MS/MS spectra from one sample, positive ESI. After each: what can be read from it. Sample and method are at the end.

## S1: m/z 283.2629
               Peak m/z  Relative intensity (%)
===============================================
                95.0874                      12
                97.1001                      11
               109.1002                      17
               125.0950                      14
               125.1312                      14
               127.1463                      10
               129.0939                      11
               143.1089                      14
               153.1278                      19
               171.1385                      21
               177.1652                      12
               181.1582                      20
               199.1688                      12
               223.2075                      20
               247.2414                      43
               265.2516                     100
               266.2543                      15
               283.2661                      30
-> The ion is C18H35O2+. RT 6.4 min.
Assigned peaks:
m/z 283.2661 precursor
m/z 265.2516 C18H33O+ (H2O lost)
m/z 247.2414 C18H31+ (2 H2O lost)
m/z 199.1688 C12H23O2+ (C6H12 lost)
m/z 181.1582 C12H21O+
m/z 171.1385 C10H19O2+
m/z 153.1278 C10H17O+
m/z 125.1312 C9H17+
m/z 125.0950 C8H13O+
m/z 109.1002 C8H13+
m/z 97.1001 C7H13+

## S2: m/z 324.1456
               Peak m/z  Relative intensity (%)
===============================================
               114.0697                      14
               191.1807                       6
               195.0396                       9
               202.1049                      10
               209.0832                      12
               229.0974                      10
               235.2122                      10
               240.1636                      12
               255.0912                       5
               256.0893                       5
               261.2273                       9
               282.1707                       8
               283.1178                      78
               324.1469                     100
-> The ion is C17H18N5O2+. RT 6.0 min.
Assigned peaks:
m/z 324.1469 precursor
m/z 283.1178 C15H15N4O2+ (C2H3N lost)
m/z 229.0974 C13H13N2O2+ (C4H5N3 lost)

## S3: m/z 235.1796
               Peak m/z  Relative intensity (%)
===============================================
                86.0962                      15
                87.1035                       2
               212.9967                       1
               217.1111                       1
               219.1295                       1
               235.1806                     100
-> Ion C14H23N2O+, likely [M+H]+ of C14H22N2O; structure open. RT 2.6 min.
Assigned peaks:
m/z 235.1806 precursor
m/z 86.0962 C5H12N+

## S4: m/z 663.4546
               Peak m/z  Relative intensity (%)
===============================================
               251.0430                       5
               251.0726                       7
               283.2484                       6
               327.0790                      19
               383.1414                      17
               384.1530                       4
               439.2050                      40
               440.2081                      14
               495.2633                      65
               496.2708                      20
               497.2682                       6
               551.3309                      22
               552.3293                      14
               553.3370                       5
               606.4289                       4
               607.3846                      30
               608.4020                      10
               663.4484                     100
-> Neutral formula C42H63O4P ([M+H]+); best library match Tris(2,4-di-tert-butylphenyl)phosphate, SMILES CC(C)(C)c1ccc(OP(=O)(Oc2ccc(C(C)(C)C)cc2C(C)(C)C)Oc2ccc(C(C)(C)C)cc2C(C)(C)C)c(C(C)(C)C)c1. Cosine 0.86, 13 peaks. RT 9.8 min.
Assigned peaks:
m/z 663.4484 precursor
m/z 551.3309 C34H48O4P+
m/z 496.2708 C30H41O4P+•
m/z 495.2633 C30H40O4P+
m/z 439.2050 C26H32O4P+
m/z 383.1414 C22H24O4P+

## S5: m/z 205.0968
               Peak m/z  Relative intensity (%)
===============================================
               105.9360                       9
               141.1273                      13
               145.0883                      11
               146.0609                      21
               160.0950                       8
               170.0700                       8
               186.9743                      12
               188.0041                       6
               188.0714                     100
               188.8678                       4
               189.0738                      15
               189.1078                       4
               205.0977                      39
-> Tryptophan, NC(Cc1c[nH]c2ccccc12)C(=O)O; C11H12N2O2, [M+H]+. No standard was run. RT 1.7 min.
Assigned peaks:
m/z 205.0977 precursor
m/z 188.0714 C11H10NO2+ (NH3 lost)
m/z 146.0609 C9H8NO+ (C2H5NO lost)
m/z 145.0883 C10H11N+•
Possible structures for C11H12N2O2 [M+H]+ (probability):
Tryptophan, NC(Cc1c[nH]c2ccccc12)C(=O)O (0.92)
other (0.08)

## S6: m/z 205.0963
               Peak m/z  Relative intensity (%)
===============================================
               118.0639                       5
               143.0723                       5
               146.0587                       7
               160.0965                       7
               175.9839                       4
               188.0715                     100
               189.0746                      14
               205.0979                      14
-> Tryptophan, NC(Cc1c[nH]c2ccccc12)C(=O)O; C11H12N2O2, [M+H]+. No standard was run. Class: Indoles and derivatives. RT 1.7 min.
Assigned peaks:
m/z 205.0979 precursor
m/z 188.0715 C11H10NO2+ (NH3 lost)
m/z 146.0587 C9H8NO+ (C2H5NO lost)
m/z 118.0639 C8H8N+ (*c1c[nH]c2ccccc12)
Possible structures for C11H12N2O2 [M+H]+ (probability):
Tryptophan, NC(Cc1c[nH]c2ccccc12)C(=O)O (0.96)
other (0.04)

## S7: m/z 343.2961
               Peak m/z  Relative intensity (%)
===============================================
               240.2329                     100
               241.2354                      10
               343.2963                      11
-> The ion is C19H39N2O3+. Class: Carboxylic acids and derivatives. RT 4.7 min.
Assigned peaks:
m/z 343.2963 precursor
m/z 240.2329 C15H30NO+

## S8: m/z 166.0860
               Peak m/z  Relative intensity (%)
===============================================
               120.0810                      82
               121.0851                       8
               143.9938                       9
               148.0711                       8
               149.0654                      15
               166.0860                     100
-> Ion C9H12NO2+, likely [M+H]+ of C9H11NO2; structure open. RT 0.8 min.
Assigned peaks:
m/z 166.0860 precursor
m/z 120.0810 C8H10N+ (CH2O2 lost)
Possible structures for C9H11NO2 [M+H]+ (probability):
Atrolactamide, CC(O)(C(N)=O)c1ccccc1 (0.37)
other (0.63)

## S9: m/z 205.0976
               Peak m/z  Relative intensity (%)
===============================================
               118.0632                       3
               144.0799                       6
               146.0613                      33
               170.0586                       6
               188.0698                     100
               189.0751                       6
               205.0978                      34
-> Level 2: Tryptophan | C11H12N2O2 | [M+H]+ | NC(Cc1c[nH]c2ccccc12)C(=O)O The isomer O=C(O)CNCc1c[nH]c2ccccc12 fits about as well. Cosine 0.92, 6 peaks. RT 1.7 min.
Assigned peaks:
m/z 205.0978 precursor
m/z 188.0698 C11H10NO2+ (NH3 lost)
m/z 170.0586 C11H8NO+ (H2O + NH3 lost)
m/z 144.0799 C10H10N+ (CH3NO2 lost)

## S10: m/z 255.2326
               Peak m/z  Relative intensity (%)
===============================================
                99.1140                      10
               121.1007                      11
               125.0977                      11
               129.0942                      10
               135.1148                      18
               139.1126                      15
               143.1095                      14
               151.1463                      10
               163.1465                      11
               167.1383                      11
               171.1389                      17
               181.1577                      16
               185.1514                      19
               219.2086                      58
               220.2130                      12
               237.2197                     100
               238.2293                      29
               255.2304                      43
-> The ion is C16H31O2+. Possibly formed in the source. RT 7.1 min.
Assigned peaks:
m/z 255.2304 precursor
m/z 237.2197 C16H29O+ (H2O lost)
m/z 181.1577 C12H21O+ (C4H10O lost)
m/z 171.1389 C10H19O2+ (C6H12 lost)
m/z 139.1126 C9H15O+
m/z 121.1007 C9H13+

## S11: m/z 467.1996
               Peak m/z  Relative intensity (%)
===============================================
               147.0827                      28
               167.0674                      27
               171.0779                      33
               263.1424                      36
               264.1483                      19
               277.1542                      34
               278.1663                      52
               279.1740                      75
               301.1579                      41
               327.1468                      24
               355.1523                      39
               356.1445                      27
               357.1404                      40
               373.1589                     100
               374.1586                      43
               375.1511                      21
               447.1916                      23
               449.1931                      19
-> [M+H]+ of C25H32ClFO5: Clobetasol propionate, CCC(=O)OC1(C(=O)CCl)C(C)CC2C3CCC4=CC(=O)C=CC4(C)C3(F)C(O)CC21C, or an isomer much like it. RT 5.6 min.
Assigned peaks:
m/z 447.1916 C25H32ClO5+ (HF lost)
m/z 357.1404 C22H23ClFO+
m/z 277.1542 C14H26ClO3+
m/z 147.0827 C7H12FO2+
Possible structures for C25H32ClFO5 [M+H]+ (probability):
Clobetasol propionate, CCC(=O)OC1(C(=O)CCl)C(C)CC2C3CCC4=CC(=O)C=CC4(C)C3(F)C(O)CC21C (0.42)
CCC(=O)OC1(C(=O)CCl)C(C)CC2C3CC(F)C4=CC(=O)CCC4(C)C34OC4CC21C (0.05)
CCC(=O)OC1(C(=O)CCl)C(C)CC2C3CC(F)C4=CC(=O)C=CC4(C)C3C(O)CC21C (0.04)
CCC(=O)OC1(C)C(C)CC2C3CCC4=CC(=O)C=CC4(C)C3(F)C(O)CC21C(=O)CCl (0.04)
other (0.45)

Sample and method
Organism: Homo sapiens
Acquired on: maXis
Preparation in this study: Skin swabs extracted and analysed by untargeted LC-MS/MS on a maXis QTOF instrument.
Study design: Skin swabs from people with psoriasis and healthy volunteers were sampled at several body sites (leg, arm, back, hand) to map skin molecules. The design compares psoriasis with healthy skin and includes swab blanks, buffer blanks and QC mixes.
Sample: clinical group: healthy; material: skin swab
Project: Skin psoriasis molecular cartography study - full data - Subject 1-22
MassIVE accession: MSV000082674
